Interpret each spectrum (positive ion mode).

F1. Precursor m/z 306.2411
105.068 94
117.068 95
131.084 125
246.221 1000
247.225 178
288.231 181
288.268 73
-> Composition C19H32NO2+; not identified further. RT = 569 s.
Peaks: 288.231 C19H30NO+; 246.221 C17H28N+; 131.084 C10H11+; 117.068 C9H9+; 105.068 C8H9+

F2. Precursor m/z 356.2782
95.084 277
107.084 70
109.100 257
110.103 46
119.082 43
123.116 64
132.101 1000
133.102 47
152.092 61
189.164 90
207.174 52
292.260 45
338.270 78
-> Ion C20H38NO4+, likely [M+H]+ of C20H37NO4; structure open. RT = 600 s.
Peaks: 292.260 C19H34NO+; 207.174 C14H23O+; 132.101 C6H14NO2+; 123.116 C9H15+; 109.100 C8H13+; 107.084 C8H11+; 95.084 C7H11+

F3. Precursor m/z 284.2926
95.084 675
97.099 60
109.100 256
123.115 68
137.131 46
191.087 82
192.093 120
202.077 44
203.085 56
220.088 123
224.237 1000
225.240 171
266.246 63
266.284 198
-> Ion C18H38NO+, likely [M+H]+ of C18H37NO; structure open. RT = 600 s.
Peaks: 266.284 C18H36N+; 224.237 C15H30N+; 137.131 C10H17+; 123.115 C9H15+; 109.100 C8H13+; 97.099 C7H13+; 95.084 C7H11+

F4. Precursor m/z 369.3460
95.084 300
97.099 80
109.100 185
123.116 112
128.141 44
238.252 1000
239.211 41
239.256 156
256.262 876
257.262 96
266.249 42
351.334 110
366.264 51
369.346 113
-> Ion formula probably C22H45N2O2+. RT = 601 s.
Peaks: 369.346 C22H45N2O2+ precursor; 351.334 C22H43N2O+; 256.262 C16H34NO+; 239.211 C14H27N2O+; 238.252 C16H32N+; 128.141 C8H18N+; 123.116 C9H15+; 109.100 C8H13+; 97.099 C7H13+; 95.084 C7H11+

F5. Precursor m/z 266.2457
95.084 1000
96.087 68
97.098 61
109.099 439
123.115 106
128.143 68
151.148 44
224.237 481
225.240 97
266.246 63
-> Composition C17H32NO+; not identified further. RT = 615 s.
Peaks: 266.246 C17H32NO+ precursor; 224.237 C15H30N+; 151.148 C11H19+; 128.143 C8H18N+; 123.115 C9H15+; 109.099 C8H13+; 95.084 C7H11+

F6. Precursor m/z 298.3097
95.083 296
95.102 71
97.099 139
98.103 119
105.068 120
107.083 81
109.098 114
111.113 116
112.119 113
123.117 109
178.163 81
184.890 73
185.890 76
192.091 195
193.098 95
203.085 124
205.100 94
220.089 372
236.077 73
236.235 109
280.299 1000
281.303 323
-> Composition C19H40NO+; not identified further. RT = 626 s.
Peaks: 280.299 C19H38N+; 236.235 C16H30N+; 123.117 C9H15+; 109.098 C8H13+; 107.083 C8H11+; 97.099 C7H13+; 95.083 C7H11+

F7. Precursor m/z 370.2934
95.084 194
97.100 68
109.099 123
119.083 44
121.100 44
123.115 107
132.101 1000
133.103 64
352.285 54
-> Ion formula probably C21H40NO4+. Likely class: Carboxylic acids and derivatives. RT = 627 s.
Peaks: 132.101 C6H14NO2+; 123.115 C9H15+; 121.100 C9H13+; 119.083 C9H11+; 109.099 C8H13+; 97.100 C7H13+; 95.084 C7H11+

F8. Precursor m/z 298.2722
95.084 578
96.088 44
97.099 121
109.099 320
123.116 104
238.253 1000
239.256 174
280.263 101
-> Ion C18H36NO2+, likely [M+H]+ of C18H35NO2; structure open. RT = 631 s.
Ranked candidates for C18H35NO2 [M+H]+: CC(=O)NCCCCCCCC=CCCCCCCCO (in silico) (0.12); C=CCCCCCCCCCCCC(O)C(C)NC(C)=O (in silico) (0.03); other (0.85)
Peaks: 280.263 C18H34NO+; 238.253 C16H32N+; 123.116 C9H15+; 109.099 C8H13+; 97.099 C7H13+; 95.084 C7H11+

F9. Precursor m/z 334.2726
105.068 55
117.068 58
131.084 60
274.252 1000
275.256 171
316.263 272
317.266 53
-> Ion C21H36NO2+, likely [M+H]+ of C21H35NO2; structure open. RT = 637 s.
Peaks: 316.263 C21H34NO+; 274.252 C19H32N+; 131.084 C10H11+; 117.068 C9H9+; 105.068 C8H9+

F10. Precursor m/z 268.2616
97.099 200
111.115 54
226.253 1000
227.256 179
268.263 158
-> Composition C17H34NO+; not identified further. RT = 654 s.
Ranked candidates for C17H33NO [M+H]+: CCCCC=CCCCCCCCCCNC(C)=O (in silico) (0.10); other (0.90)
Peaks: 268.263 C17H34NO+ precursor; 226.253 C15H32N+; 111.115 C8H15+; 97.099 C7H13+

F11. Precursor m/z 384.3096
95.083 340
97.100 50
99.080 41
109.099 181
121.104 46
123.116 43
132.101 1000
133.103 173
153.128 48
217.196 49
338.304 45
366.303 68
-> Ion formula probably C22H42NO4+. RT = 665 s.
Peaks: 338.304 C21H40NO2+; 132.101 C6H14NO2+; 123.116 C9H15+; 109.099 C8H13+; 99.080 C6H11O+; 97.100 C7H13+; 95.083 C7H11+

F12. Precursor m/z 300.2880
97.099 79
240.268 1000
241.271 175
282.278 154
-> Ion C18H38NO2+, likely [M+H]+ of C18H37NO2; structure open. RT = 683 s.
Ranked candidates for C18H37NO2 [M+H]+: N-[(2S,3R)-3-hydroxyhexadecan-2-yl]acetamide, CCCCCCCCCCCCCC(O)C(C)NC(C)=O (0.22); N-(16-hydroxyhexadecyl)acetamide, CC(=O)NCCCCCCCCCCCCCCCCO (0.18); N-(2-hydroxyhexadecan-6-yl)acetamide, CCCCCCCCCCC(CCCC(C)O)NC(C)=O (0.03); other (0.57)
Peaks: 282.278 C18H36NO+; 240.268 C16H34N+; 97.099 C7H13+

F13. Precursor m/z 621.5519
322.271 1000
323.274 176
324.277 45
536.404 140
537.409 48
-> Composition C36H74N2NaO4+; not identified further. Another ion of the same compound would help confirm this. RT = 689 s

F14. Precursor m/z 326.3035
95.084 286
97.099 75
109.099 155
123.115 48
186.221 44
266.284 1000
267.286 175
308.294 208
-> Ion formula probably C20H40NO2+. RT = 700 s.
Peaks: 308.294 C20H38NO+; 266.284 C18H36N+; 186.221 C12H28N+; 123.115 C9H15+; 109.099 C8H13+; 97.099 C7H13+; 95.084 C7H11+

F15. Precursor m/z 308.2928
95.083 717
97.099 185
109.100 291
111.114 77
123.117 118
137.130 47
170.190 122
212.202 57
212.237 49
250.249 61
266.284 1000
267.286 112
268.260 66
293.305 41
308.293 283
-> Composition C20H38NO+; not identified further. RT = 701 s.
Ranked candidates for C20H37NO [M+H]+: N-[(9Z,12Z)-octadeca-9,12-dienyl]acetamide, CCCCCC=CCC=CCCCCCCCCNC(C)=O (0.11); 1-(5-methyl-4-tridecyl-2,3-dihydropyrrol-1-yl)ethanone, CCCCCCCCCCCCCC1=C(C)N(C(C)=O)CC1 (0.06); other (0.83)
Peaks: 308.293 C20H38NO+ precursor; 268.260 C17H34NO+; 266.284 C18H36N+; 250.249 C17H32N+; 212.237 C14H30N+; 170.190 C11H24N+; 137.130 C10H17+; 123.117 C9H15+; 109.100 C8H13+; 97.099 C7H13+; 95.083 C7H11+

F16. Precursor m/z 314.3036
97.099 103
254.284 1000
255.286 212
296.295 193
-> Ion C19H40NO2+, likely [M+H]+ of C19H39NO2; structure open. RT = 728 s.
Ranked candidates for C19H39NO2 [M+H]+: CCCCCCCCCCCCCCC(O)C(C)NC(C)=O (in silico) (0.10); other (0.90)
Peaks: 296.295 C19H38NO+; 254.284 C17H36N+; 97.099 C7H13+

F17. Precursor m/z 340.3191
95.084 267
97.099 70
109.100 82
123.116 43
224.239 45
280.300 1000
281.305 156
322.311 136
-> Ion C21H42NO2+, likely [M+H]+ of C21H41NO2; structure open. RT = 741 s.
Peaks: 280.300 C19H38N+; 123.116 C9H15+; 109.100 C8H13+; 97.099 C7H13+; 95.084 C7H11+

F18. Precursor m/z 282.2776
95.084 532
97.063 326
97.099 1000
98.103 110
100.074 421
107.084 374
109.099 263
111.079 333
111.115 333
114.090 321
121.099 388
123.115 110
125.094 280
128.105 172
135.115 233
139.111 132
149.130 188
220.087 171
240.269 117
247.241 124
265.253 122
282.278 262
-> Level 3: C18H35NO | [M+H]+ | FA 18:1 amide or isomer. RT = 744 s.
Peaks: 282.278 C18H36NO+ precursor; 247.241 C18H31+; 149.130 C11H17+; 139.111 C9H15O+; 135.115 C10H15+; 128.105 C7H14NO+; 125.094 C8H13O+; 123.115 C9H15+; 121.099 C9H13+; 114.090 C6H12NO+; 111.115 C8H15+; 111.079 C7H11O+; 109.099 C8H13+; 107.084 C8H11+; 100.074 C5H10NO+; 97.099 C7H13+; 97.063 C6H9O+; 95.084 C7H11+

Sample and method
Sample origin: Xenorhabdus
Acquired on: impact
Preparation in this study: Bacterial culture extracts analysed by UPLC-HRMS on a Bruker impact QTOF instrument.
Project: Xenorhabdus Photorhabdus GoetheUni
